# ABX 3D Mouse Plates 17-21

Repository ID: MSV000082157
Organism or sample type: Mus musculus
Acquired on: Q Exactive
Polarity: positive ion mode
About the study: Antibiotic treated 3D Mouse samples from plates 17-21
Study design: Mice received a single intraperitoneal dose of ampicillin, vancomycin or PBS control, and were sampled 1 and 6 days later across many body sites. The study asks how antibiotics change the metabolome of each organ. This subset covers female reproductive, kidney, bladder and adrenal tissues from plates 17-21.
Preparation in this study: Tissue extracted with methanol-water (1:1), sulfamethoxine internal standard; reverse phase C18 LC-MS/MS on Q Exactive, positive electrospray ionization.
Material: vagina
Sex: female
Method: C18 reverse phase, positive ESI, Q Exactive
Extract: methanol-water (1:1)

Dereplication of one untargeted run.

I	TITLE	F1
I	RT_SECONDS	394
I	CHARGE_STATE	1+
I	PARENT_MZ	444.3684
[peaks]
mz 60.081, abundance 10, id C3H10N+
mz 85.029, abundance 100, id C4H5O2+
mz 103.039, abundance 3
mz 118.113, abundance 2
mz 145.049, abundance 4, id C6H9O4+
mz 247.923, abundance 3
mz 276.700, abundance 3
mz 353.836, abundance 3
mz 380.170, abundance 3
mz 444.369, abundance 52, id C25H50NO5+ precursor
Assignment: Lipid: CAR 18:0;O (C25H49NO5, [M+H]+).

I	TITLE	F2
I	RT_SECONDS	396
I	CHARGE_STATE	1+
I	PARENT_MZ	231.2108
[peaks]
mz 81.070, abundance 12, id C6H9+
mz 91.054, abundance 11, id C7H7+
mz 93.070, abundance 16, id C7H9+
mz 95.086, abundance 15, id C7H11+
mz 105.070, abundance 10, id C8H9+
mz 133.101, abundance 30, id C10H13+ (loss of C7H14)
mz 161.132, abundance 16, id C12H17+ (loss of C5H10)
mz 175.149, abundance 26, id C13H19+ (loss of C4H8)
mz 226.955, abundance 13
mz 231.211, abundance 100, id C17H27+ precursor
Assignment: Ion formula C17H27+; adduct and structure open.

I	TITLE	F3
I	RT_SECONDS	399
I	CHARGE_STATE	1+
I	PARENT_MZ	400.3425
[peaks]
mz 57.070, abundance 1
mz 60.081, abundance 11, id C3H10N+
mz 71.086, abundance 1
mz 85.029, abundance 100, id C4H5O2+
mz 86.032, abundance 2
mz 95.086, abundance 1
mz 144.102, abundance 3
mz 239.237, abundance 2
mz 341.269, abundance 5, id C20H37O4+ (loss of C3H9N)
mz 400.342, abundance 33, id C23H46NO4+ precursor
Assignment: Ion formula C23H46NO4+; adduct and structure open. Likely class: Fatty Acyls.

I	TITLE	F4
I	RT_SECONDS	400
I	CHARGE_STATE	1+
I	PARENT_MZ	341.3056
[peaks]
mz 57.034, abundance 31, id C3H5O+
mz 57.070, abundance 78, id C4H9+
mz 69.070, abundance 25, id C5H9+
mz 71.086, abundance 73, id C5H11+
mz 81.070, abundance 29, id C6H9+
mz 85.029, abundance 49, id C4H5O2+
mz 85.101, abundance 41, id C6H13+
mz 95.086, abundance 36, id C7H11+
mz 109.102, abundance 19, id C8H13+
mz 341.305, abundance 100, id C21H41O3+ precursor
Assignment: Ion formula C21H41O3+; adduct and structure open. Likely class: Glycerolipids.

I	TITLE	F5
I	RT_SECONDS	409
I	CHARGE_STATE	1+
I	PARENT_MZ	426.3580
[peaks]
mz 57.034, abundance 1
mz 60.081, abundance 12, id C3H10N+
mz 69.070, abundance 2
mz 83.086, abundance 2
mz 85.029, abundance 100, id C4H5O2+
mz 86.032, abundance 2
mz 95.086, abundance 2
mz 144.102, abundance 3
mz 367.284, abundance 2
mz 426.358, abundance 32, id C25H48NO4+ precursor
Assignment: Ion formula C25H48NO4+; adduct and structure open. Likely class: Fatty Acyls.

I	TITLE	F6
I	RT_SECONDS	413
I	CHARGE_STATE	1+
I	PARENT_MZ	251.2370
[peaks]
mz 57.034, abundance 33, id C3H5O+
mz 57.070, abundance 26, id C4H9+
mz 67.055, abundance 36, id C5H7+
mz 69.070, abundance 24, id C5H9+
mz 71.086, abundance 31, id C5H11+
mz 81.070, abundance 47, id C6H9+
mz 95.086, abundance 71, id C7H11+
mz 109.101, abundance 44, id C8H13+
mz 169.159, abundance 100, id C11H21O+ (loss of C6H10)
mz 251.237, abundance 80, id C17H31O+ precursor
Assignment: Ion formula C17H31O+; adduct and structure open. Likely class: Organooxygen compounds.

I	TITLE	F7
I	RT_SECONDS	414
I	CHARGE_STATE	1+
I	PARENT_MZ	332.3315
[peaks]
mz 58.066, abundance 26, id C3H8N+
mz 91.054, abundance 59, id C7H7+
mz 130.927, abundance 3
mz 240.269, abundance 33, id C16H34N+ (loss of C7H8)
mz 285.855, abundance 5
mz 308.871, abundance 4
mz 332.331, abundance 100, id C23H42N+ precursor
Assignment: Ion formula C23H42N+; adduct and structure open. Likely class: Benzene and substituted derivatives.

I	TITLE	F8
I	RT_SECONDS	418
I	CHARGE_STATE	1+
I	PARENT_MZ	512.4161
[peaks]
mz 87.044, abundance 1
mz 89.060, abundance 100, id C4H9O2+
mz 90.063, abundance 1
mz 133.086, abundance 64, id C6H13O3+
mz 134.090, abundance 1
mz 177.112, abundance 16, id C8H17O4+
mz 221.139, abundance 3
mz 239.150, abundance 3
mz 283.175, abundance 3
mz 327.201, abundance 29, id C14H31O8+
Assignment: C26H58NO8+; most likely C26H54O8 as [M+NH4]+. No structure assigned. Likely class: Organooxygen compounds.
Ranked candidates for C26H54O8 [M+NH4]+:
- Dodecylheptaglycol, CCCCCCCCCCCCOCCOCCOCCOCCOCCOCCOCCO (30%)
- CCCCCCCCCCC(C)OCCOCCOCCOCCOCCOCCOCCO (in silico) (5%)
- something else (65%)

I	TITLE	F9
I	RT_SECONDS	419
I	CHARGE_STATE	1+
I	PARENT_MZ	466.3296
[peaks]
mz 58.066, abundance 2
mz 84.081, abundance 10, id C5H10N+
mz 155.010, abundance 7, id C3H8O5P+
mz 294.315, abundance 100, id C20H40N+
mz 295.319, abundance 8
mz 312.326, abundance 42, id C20H42NO+
mz 313.329, abundance 4
mz 392.293, abundance 5, id C20H43NO4P+ (loss of C3H6O2)
mz 448.318, abundance 16, id C23H47NO5P+ (loss of H2O)
mz 466.330, abundance 15, id C23H49NO6P+ precursor
Assignment: C23H49NO6P+; most likely C23H48NO6P as [M+H]+. No structure assigned. Likely class: Glycerophospholipids.
Ranked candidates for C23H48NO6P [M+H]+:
- CCCCCCCCC=CCCCCCCCCNCCOP(=O)(O)OCC(O)CO (in silico) (9%)
- something else (91%)

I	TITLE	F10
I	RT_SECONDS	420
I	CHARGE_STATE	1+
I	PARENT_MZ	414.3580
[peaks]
mz 60.081, abundance 11, id C3H10N+
mz 85.029, abundance 100, id C4H5O2+
mz 86.032, abundance 2
mz 95.086, abundance 1
mz 144.102, abundance 4
mz 355.283, abundance 5
mz 414.358, abundance 34, id C24H48NO4+ precursor
Assignment: Lipid: CAR 17:0 (C24H47NO4, [M+H]+).

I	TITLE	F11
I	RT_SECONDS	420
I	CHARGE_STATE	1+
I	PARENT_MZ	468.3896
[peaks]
mz 87.044, abundance 2
mz 89.060, abundance 100
mz 133.086, abundance 60
mz 134.089, abundance 2
mz 177.112, abundance 14
mz 195.123, abundance 3
mz 239.150, abundance 3
mz 283.175, abundance 43, id C12H27O7+
mz 284.178, abundance 2
mz 295.320, abundance 4
Assignment: C24H54NO7+; most likely C24H50O7 as [M+NH4]+. No structure assigned. Likely class: Organooxygen compounds.
Ranked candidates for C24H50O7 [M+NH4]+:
- Hexaethylene glycol monododecyl ether, CCCCCCCCCCCCOCCOCCOCCOCCOCCOCCO (15%)
- CCCCCCCCCCC(C)OCCOCCOCCOCCOCCOCCO (in silico) (5%)
- CCCCCCCC(CCCC)OCCOCCOCCOCCOCCOCCO (4%)
- something else (76%)

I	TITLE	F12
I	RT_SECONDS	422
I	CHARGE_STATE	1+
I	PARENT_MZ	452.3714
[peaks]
mz 60.081, abundance 10, id C3H10N+
mz 69.071, abundance 14, id C5H9+
mz 71.970, abundance 2
mz 85.029, abundance 100, id C4H5O2+
mz 174.224, abundance 3
mz 319.302, abundance 3
mz 452.375, abundance 60, id C27H50NO4+ precursor
Assignment: Ion formula C27H50NO4+; adduct and structure open. Likely class: Fatty Acyls.

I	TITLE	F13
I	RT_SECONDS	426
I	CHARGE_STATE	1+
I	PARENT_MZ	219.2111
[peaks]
mz 67.055, abundance 19, id C5H7+
mz 79.054, abundance 22, id C6H7+
mz 81.070, abundance 27, id C6H9+
mz 93.070, abundance 30, id C7H9+
mz 95.086, abundance 32, id C7H11+
mz 107.085, abundance 33, id C8H11+
mz 121.101, abundance 100, id C9H13+ (loss of C7H14)
mz 135.117, abundance 52, id C10H15+ (loss of C6H12)
mz 149.133, abundance 27, id C11H17+ (loss of C5H10)
mz 219.211, abundance 88, id C16H27+ precursor
Assignment: Ion formula C16H27+; adduct and structure open.

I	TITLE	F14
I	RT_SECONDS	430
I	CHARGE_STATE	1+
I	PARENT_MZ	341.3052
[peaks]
mz 57.034, abundance 8, id C3H5O+
mz 57.070, abundance 45, id C4H9+
mz 71.086, abundance 33, id C5H11+
mz 81.070, abundance 11, id C6H9+
mz 83.086, abundance 7, id C6H11+
mz 85.101, abundance 12, id C6H13+
mz 95.085, abundance 28, id C7H11+
mz 123.873, abundance 7
mz 312.921, abundance 7
mz 341.306, abundance 100, id C21H41O3+ precursor
Assignment: Ion formula C21H41O3+; adduct and structure open. Likely class: Glycerolipids.

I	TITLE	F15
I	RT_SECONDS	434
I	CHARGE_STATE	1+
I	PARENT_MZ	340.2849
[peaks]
mz 57.070, abundance 20, id C4H9+
mz 60.045, abundance 36, id C2H6NO+
mz 69.070, abundance 11, id C5H9+
mz 81.070, abundance 16, id C6H9+
mz 83.086, abundance 20, id C6H11+
mz 95.086, abundance 19, id C7H11+
mz 97.101, abundance 23, id C7H13+
mz 109.101, abundance 20, id C8H13+
mz 298.273, abundance 33, id C18H36NO2+ (loss of C2H2O)
mz 340.285, abundance 100, id C20H38NO3+ precursor
Assignment: Ion formula C20H38NO3+; adduct and structure open.

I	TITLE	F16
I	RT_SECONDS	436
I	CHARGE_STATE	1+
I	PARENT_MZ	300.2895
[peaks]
mz 57.070, abundance 7, id C4H9+
mz 62.061, abundance 100, id C2H8NO+
mz 71.086, abundance 5, id C5H11+
mz 85.101, abundance 3, id C6H13+
mz 95.086, abundance 5, id C7H11+
mz 235.872, abundance 2
mz 235.896, abundance 6
mz 282.279, abundance 5, id C18H36NO+ (loss of H2O)
mz 283.263, abundance 10, id C18H35O2+ (loss of NH3)
mz 300.289, abundance 10, id C18H38NO2+ precursor
Assignment: [M+H]+ of Palmitoylethanolamide (C18H37NO2); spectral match. CCCCCCCCCCCCCCCC(=O)NCCO Chain, branch and double-bond positions are not determined. Compound class: Organic acids and derivatives > Carboximidic acids and derivatives.

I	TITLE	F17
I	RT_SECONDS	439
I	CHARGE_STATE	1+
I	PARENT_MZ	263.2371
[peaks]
mz 67.055, abundance 51, id C5H7+
mz 69.070, abundance 20, id C5H9+
mz 81.070, abundance 87, id C6H9+
mz 93.070, abundance 23, id C7H9+
mz 95.086, abundance 81, id C7H11+
mz 109.101, abundance 47, id C8H13+
mz 121.101, abundance 24, id C9H13+
mz 123.117, abundance 28, id C9H15+
mz 245.227, abundance 44, id C18H29+ (loss of H2O)
mz 263.237, abundance 100, id C18H31O+ precursor
Assignment: Ion formula C18H31O+; adduct and structure open. Likely class: Fatty Acyls.

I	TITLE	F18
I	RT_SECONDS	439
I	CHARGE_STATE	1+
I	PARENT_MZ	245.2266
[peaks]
mz 67.055, abundance 17, id C5H7+
mz 81.070, abundance 19, id C6H9+
mz 95.086, abundance 22, id C7H11+
mz 119.086, abundance 17, id C9H11+
mz 121.101, abundance 28, id C9H13+
mz 133.101, abundance 27, id C10H13+
mz 147.117, abundance 22, id C11H15+ (loss of C7H14)
mz 161.133, abundance 36, id C12H17+ (loss of C6H12)
mz 175.149, abundance 21, id C13H19+ (loss of C5H10)
mz 245.226, abundance 100, id C18H29+ precursor
Assignment: Ion formula C18H29+; adduct and structure open.

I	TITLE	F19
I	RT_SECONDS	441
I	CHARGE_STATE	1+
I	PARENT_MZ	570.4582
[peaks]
mz 87.044, abundance 3
mz 89.060, abundance 100, id C4H9O2+
mz 131.070, abundance 2
mz 133.086, abundance 62, id C6H13O3+
mz 177.112, abundance 15, id C8H17O4+
mz 221.139, abundance 3
mz 239.151, abundance 2
mz 283.175, abundance 2
mz 327.202, abundance 2
mz 371.228, abundance 18, id C16H35O9+
Assignment: C29H64NO9+; most likely C29H60O9 as [M+NH4]+. No structure assigned. Likely class: Organooxygen compounds.
Ranked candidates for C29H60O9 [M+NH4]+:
- CCCCCCCCCCCC(C)OCCOCCOCCOCCOCCOCCOCCOCCO (26%)
- CCCCCCCCCCCCCOCCOCCOCCOCCOCCOCCOCCOCCO (14%)
- CCCCCCCCCCC(CC)OCCOCCOCCOCCOCCOCCOCCOCCO (in silico) (4%)
- CCCCCCC(CCCCCC)OCCOCCOCCOCCOCCOCCOCCOCCO (in silico) (3%)
- something else (53%)

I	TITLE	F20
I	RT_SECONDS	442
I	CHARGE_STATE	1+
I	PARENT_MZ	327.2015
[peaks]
mz 69.904, abundance 4
mz 89.060, abundance 100, id C4H9O2+
mz 95.016, abundance 5
mz 107.070, abundance 4, id C4H11O3+
mz 118.967, abundance 6
mz 133.086, abundance 48, id C6H13O3+
mz 177.112, abundance 4, id C8H17O4+
mz 235.895, abundance 10
mz 262.896, abundance 16
mz 263.891, abundance 26
Assignment: [M+H]+ of C14H30O8: heptaethylene glycol, OCCOCCOCCOCCOCCOCCOCCO. Likely class: Organooxygen compounds.
Ranked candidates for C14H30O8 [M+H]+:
- heptaethylene glycol, OCCOCCOCCOCCOCCOCCOCCO (99%)
- something else (1%)
